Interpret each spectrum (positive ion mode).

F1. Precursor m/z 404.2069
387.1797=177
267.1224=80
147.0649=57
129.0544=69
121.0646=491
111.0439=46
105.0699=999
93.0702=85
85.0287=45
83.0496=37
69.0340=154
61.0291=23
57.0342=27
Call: Ion C22H30NO6+, likely [M+NH4]+ of C22H26O6; structure open. tR 3.4 min.
Annotated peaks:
  69.0340 C4H5O+
  85.0287 C4H5O2+
  93.0702 C7H9+
  105.0699 C8H9+
  111.0439 C6H7O2+
  121.0646 C8H9O+
  129.0544 C6H9O3+
  147.0649 C6H11O4+
  267.1224 C14H19O5+ (C8H11NO lost)
  387.1797 C22H27O6+ (NH3 lost)
Candidates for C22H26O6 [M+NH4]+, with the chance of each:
  47% Cc1ccc(C2OC3COC(c4ccc(C)cc4)OC3C(C(O)CO)O2)cc1
  9% Cc1ccc(C2OCC(C(O)C(O)C3COC(c4ccc(C)cc4)O3)O2)cc1
  4% Cc1ccccc1C1OC2COC(c3ccccc3C)OC2C(C(O)CO)O1
  3% Cc1ccc(C2OCC(C3OC(c4ccc(C)cc4)OC3C(O)CO)O2)cc1
  37% not listed

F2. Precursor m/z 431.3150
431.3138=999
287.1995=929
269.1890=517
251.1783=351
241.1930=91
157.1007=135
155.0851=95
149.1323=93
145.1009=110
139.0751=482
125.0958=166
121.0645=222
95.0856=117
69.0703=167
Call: Tentative: Ruscogenin (C27H42O4, [M+H]+), C12(CCC(C)CO1)OC1CC3C4CC=C5CC(O)CC(O)C5(C)C4CCC3(C)C1C2C, or a close isomer. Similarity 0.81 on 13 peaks. tR 4.0 min.
Annotated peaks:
  69.0703 C5H9+
  95.0856 C7H11+
  121.0645 C8H9O+
  139.0751 C8H11O2+
  145.1009 C11H13+
  149.1323 C11H17+
  157.1007 C12H13+
  241.1930 C18H25+ (C9H18O4 lost)
  269.1890 C19H25O+ (C8H18O3 lost)
  287.1995 C19H27O2+ (C8H16O2 lost)
  431.3138 C27H43O4+ (precursor)

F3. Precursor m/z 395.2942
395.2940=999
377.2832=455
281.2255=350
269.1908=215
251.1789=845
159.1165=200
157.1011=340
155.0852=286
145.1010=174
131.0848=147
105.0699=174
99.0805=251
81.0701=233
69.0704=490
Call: Composition C27H39O2+; not identified further. tR 4.0 min.
Annotated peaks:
  69.0704 C5H9+
  81.0701 C6H9+
  99.0805 C6H11O+
  105.0699 C8H9+
  131.0848 C10H11+
  145.1010 C11H13+
  155.0852 C12H11+
  157.1011 C12H13+
  159.1165 C12H15+
  251.1789 C19H23+ (C8H16O2 lost)
  269.1908 C19H25O+ (C8H14O lost)
  281.2255 C21H29+ (C6H10O2 lost)
  377.2832 C27H37O+ (H2O lost)
  395.2940 C27H39O2+ (precursor)

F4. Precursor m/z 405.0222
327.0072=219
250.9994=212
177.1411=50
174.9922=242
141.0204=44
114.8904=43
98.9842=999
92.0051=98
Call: No annotation. tR 3.6 min.

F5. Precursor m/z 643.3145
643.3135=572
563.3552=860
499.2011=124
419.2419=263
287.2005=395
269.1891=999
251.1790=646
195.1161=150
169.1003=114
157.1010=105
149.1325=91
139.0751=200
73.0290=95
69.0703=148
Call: Ion C32H51O11S+, likely [M+H]+ of C32H50O11S; structure open. Likely class: Steroids and steroid derivatives. tR 3.7 min.
Annotated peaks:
  69.0703 C5H9+
  73.0290 C3H5O2+
  139.0751 C8H11O2+
  149.1325 C11H17+
  157.1010 C12H13+
  169.1003 C13H13+
  195.1161 C15H15+
  251.1790 C19H23+
  269.1891 C19H25O+
  287.2005 C19H27O2+
  419.2419 C24H35O6+
  499.2011 C24H35O9S+ (C8H16O2 lost)
  563.3552 C32H51O8+ (SO3 lost)
  643.3135 C32H51O11S+ (precursor)

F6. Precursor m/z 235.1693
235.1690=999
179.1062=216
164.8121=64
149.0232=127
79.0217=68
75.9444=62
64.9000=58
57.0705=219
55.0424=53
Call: Ion C15H23O2+, likely [M+H]+ of C15H22O2; structure open. tR 4.4 min.
Annotated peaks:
  57.0705 C4H9+ (C11H14O2 lost)
  179.1062 C11H15O2+ (C4H8 lost)
  235.1690 C15H23O2+ (precursor)
Candidates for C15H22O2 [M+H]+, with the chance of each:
  45% 3,5-Ditert-butyl-4-hydroxybenzaldehyde, CC(C)(C)c1cc(C=O)cc(C(C)(C)C)c1O
  6% 3,5-Di-tert-butylsalicylaldehyde, CC(C)(C)c1cc(C=O)c(O)c(C(C)(C)C)c1
  49% not listed

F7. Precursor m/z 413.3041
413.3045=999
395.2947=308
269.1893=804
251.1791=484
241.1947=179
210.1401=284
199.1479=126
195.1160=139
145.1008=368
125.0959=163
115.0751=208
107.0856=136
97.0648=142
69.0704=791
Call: Composition C27H41O3+; not identified further. tR 4.1 min.
Annotated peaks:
  69.0704 C5H9+
  97.0648 C6H9O+
  107.0856 C8H11+
  115.0751 C6H11O2+
  125.0959 C8H13O+
  145.1008 C11H13+
  195.1160 C15H15+
  199.1479 C15H19+
  241.1947 C18H25+ (C9H16O3 lost)
  251.1791 C19H23+ (C8H18O3 lost)
  269.1893 C19H25O+ (C8H16O2 lost)
  395.2947 C27H39O2+ (H2O lost)
  413.3045 C27H41O3+ (precursor)

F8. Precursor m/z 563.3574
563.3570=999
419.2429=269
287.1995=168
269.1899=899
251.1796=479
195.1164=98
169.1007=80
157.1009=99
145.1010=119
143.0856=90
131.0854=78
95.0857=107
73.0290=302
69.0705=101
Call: Ion C32H51O8+, likely [M+H]+ of C32H50O8; structure open. Likely class: Steroids and steroid derivatives. tR 4.0 min.
Annotated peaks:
  69.0705 C5H9+
  73.0290 C3H5O2+
  95.0857 C7H11+
  131.0854 C10H11+
  143.0856 C11H11+
  145.1010 C11H13+
  157.1009 C12H13+
  169.1007 C13H13+
  195.1164 C15H15+
  251.1796 C19H23+
  269.1899 C19H25O+
  287.1995 C19H27O2+
  419.2429 C24H35O6+ (C8H16O2 lost)
  563.3570 C32H51O8+ (precursor)
Candidates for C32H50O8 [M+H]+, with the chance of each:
  7% CC1CCC2(OC1)OC1CC3C4CC=C5CC(O)CC(OC6OCC(O)C(O)C6O)C5(C)C4CCC3(C)C1C2C (in silico)
  3% CC1CCC2(OC1)OC1CC3C4CC=C5CC(OC6OCC(O)C(O)C6O)CC(O)C5(C)C4CCC3(C)C1C2C (in silico)
  90% not listed

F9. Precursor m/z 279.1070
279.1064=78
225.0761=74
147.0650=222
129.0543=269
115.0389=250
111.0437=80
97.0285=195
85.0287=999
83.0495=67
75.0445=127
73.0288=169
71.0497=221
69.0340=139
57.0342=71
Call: Composition C11H19O8+; not identified further. Likely class: Organooxygen compounds. tR 3.9 min.
Annotated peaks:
  57.0342 C3H5O+
  69.0340 C4H5O+
  71.0497 C4H7O+
  73.0288 C3H5O2+
  75.0445 C3H7O2+
  83.0495 C5H7O+ (C6H12O7 lost)
  85.0287 C4H5O2+ (C7H14O6 lost)
  97.0285 C5H5O2+ (C6H14O6 lost)
  111.0437 C6H7O2+ (C5H12O6 lost)
  115.0389 C5H7O3+ (C6H12O5 lost)
  129.0543 C6H9O3+ (C5H10O5 lost)
  147.0650 C6H11O4+ (C5H8O4 lost)
  225.0761 C11H13O5+ (3 H2O lost)
  279.1064 C11H19O8+ (precursor)
Candidates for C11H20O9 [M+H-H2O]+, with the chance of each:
  11% CC1OC(OC2C(O)OCC(O)C2O)C(O)C(O)C1O
  89% not listed

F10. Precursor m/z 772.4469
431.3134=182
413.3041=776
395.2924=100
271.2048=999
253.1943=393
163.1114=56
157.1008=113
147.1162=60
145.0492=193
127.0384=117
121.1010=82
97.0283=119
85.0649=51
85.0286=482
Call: Ion C39H66NO14+, likely [M+NH4]+ of C39H62O14; structure open. Likely class: Steroids and steroid derivatives. tR 2.9 min.
Annotated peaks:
  85.0286 C4H5O2+
  85.0649 C5H9O+
  97.0283 C5H5O2+
  121.1010 C9H13+
  127.0384 C6H7O3+
  145.0492 C6H9O4+
  147.1162 C11H15+
  157.1008 C12H13+
  163.1114 C11H15O+
  253.1943 C19H25+
  271.2048 C19H27O+
  395.2924 C27H39O2+
  413.3041 C27H41O3+
  431.3134 C27H43O4+
Candidates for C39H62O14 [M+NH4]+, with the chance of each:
  10% C=C1CCC2(OC1)OC1CC3C4CCC5CC(OC6OC(CO)C(O)C(O)C6OC6OC(CO)C(O)C(O)C6O)CCC5(C)C4CC(O)C3(C)C1C2C
  90% not listed

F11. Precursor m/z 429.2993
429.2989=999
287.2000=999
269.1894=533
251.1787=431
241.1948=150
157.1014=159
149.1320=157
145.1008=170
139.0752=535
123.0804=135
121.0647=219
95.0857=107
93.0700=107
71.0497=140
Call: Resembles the [M+H]+ spectrum of Ruscogenin (CC1CCC2(OC1)OC1CC3C4CC=C5CC(O)CC(O)C5(C)C4CCC3(C)C1C2C, m/z 431.3156); the precursor differs by -H2. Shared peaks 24, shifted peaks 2. That gives C27H40O4 ([M+H]+). Reads as two fewer hydrogens (one more ring or double bond). The formula is firmer than the structure. tR 3.9 min.
Annotated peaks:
  93.0700 C7H9+
  95.0857 C7H11+
  121.0647 C8H9O+
  139.0752 C8H11O2+
  145.1008 C11H13+
  149.1320 C11H17+
  157.1014 C12H13+
  241.1948 C18H25+ (C9H16O4 lost)
  251.1787 C19H23+ (C8H18O4 lost)
  269.1894 C19H25O+ (C8H16O3 lost)
  287.2000 C19H27O2+ (C8H14O2 lost)
  429.2989 C27H41O4+ (precursor)

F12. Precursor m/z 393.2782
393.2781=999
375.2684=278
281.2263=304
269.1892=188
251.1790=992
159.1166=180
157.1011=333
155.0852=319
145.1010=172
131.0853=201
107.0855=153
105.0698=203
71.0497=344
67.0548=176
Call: Composition C27H37O2+; not identified further. tR 3.9 min.
Annotated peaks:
  67.0548 C5H7+
  71.0497 C4H7O+
  105.0698 C8H9+
  107.0855 C8H11+
  131.0853 C10H11+
  145.1010 C11H13+
  155.0852 C12H11+
  157.1011 C12H13+
  159.1166 C12H15+
  251.1790 C19H23+ (C8H14O2 lost)
  269.1892 C19H25O+ (C8H12O lost)
  281.2263 C21H29+ (C6H8O2 lost)
  375.2684 C27H35O+ (H2O lost)
  393.2781 C27H37O2+ (precursor)

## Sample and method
Acquired on: LTQ Orbitrap
Study design: A library of purified natural compounds of plant origin from a pharmaceutical natural products collection, run as standards for MS/MS spectral library building. No experimental comparison is designed.
Preparation in this study: Purified compounds analysed on an LTQ Orbitrap in positive mode.
Material: purified plant natural compounds
Method: LTQ Orbitrap, positive mode
Run type: standard
Dataset: MSMS-Chooser-[PF077-STDS-01]
Tags: Natural Products, Plant isolated compounds
MassIVE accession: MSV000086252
